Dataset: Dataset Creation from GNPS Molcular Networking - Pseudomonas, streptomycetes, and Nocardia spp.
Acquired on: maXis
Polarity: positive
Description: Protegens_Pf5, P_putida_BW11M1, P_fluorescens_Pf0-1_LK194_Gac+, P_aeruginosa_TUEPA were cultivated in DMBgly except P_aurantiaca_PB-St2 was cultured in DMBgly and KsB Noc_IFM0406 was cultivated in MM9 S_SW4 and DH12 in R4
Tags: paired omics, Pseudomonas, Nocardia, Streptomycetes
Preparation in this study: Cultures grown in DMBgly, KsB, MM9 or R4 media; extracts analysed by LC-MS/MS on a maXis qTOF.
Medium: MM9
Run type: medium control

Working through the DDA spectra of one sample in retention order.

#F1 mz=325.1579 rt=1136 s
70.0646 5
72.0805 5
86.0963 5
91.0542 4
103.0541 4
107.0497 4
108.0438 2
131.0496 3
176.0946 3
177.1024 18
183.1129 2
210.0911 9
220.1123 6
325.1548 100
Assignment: C19H21N2O3+; most likely C19H20N2O3 as [M+H]+. No structure assigned. Confidence 0.84.
Peak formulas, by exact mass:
70.0646 = C4H8N+
72.0805 = C4H10N+
86.0963 = C5H12N+
91.0542 = C7H7+
103.0541 = C8H7+
107.0497 = C7H7O+
108.0438 = C6H6NO+
131.0496 = C9H7O+
176.0946 = C10H12N2O+•
177.1024 = C10H13N2O+
183.1129 = C9H15N2O2+
210.0911 = C14H12NO+
220.1123 = C16H14N+
325.1548 = C19H21N2O3+ (precursor)

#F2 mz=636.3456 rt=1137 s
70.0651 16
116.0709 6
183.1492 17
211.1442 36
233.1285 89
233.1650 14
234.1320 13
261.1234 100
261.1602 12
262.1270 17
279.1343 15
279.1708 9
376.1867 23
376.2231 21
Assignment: C34H46N5O7+; most likely C34H45N5O7 as [M+H]+. No structure assigned. Confidence 0.98.
Peak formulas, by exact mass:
70.0651 = C4H8N+
116.0709 = C5H10NO2+
183.1492 = C10H19N2O+
211.1442 = C11H19N2O2+
233.1285 = C13H17N2O2+
233.1650 = C14H21N2O+
261.1234 = C14H17N2O3+
261.1602 = C15H21N2O2+
279.1343 = C14H19N2O4+
279.1708 = C15H23N2O3+
376.1867 = C19H26N3O5+
376.2231 = C20H30N3O4+
Possible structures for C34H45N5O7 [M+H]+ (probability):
CCC(C)C(NC(=O)C(N)Cc1ccccc1)C(=O)N1CCCC1C(=O)NC(Cc1ccc(O)cc1)C(=O)N1CCCC1C(=O)O (in silico), p=7%
CC(C)CC(NC(=O)C(N)Cc1ccccc1)C(=O)N1CCCC1C(=O)NC(Cc1ccc(O)cc1)C(=O)N1CCCC1C(=O)O (in silico), p=5%
not listed, p=88%

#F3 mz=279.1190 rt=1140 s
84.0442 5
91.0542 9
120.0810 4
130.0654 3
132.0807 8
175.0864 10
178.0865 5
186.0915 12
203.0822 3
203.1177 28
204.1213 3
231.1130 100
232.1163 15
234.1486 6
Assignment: C14H19N2O2S+; most likely C14H18N2O2S as [M+H]+. No structure assigned. Class: Carboxylic acids and derivatives. Confidence 0.98.
Peak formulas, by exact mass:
84.0442 = C4H6NO+
91.0542 = C7H7+
120.0810 = C8H10N+
132.0807 = C9H10N+
175.0864 = C10H11N2O+
178.0865 = C10H12NO2+
186.0915 = C12H12NO+ (loss of C2H7NOS)
203.1177 = C12H15N2O+ (loss of C2H4OS)
231.1130 = C13H15N2O2+ (loss of CH4S)
Possible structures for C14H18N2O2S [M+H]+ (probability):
3-benzyl-6-(2-methylsulfanylethyl)piperazine-2,5-dione, CSCCC1NC(=O)C(Cc2ccccc2)NC1=O (in silico), p=21%
not listed, p=79%
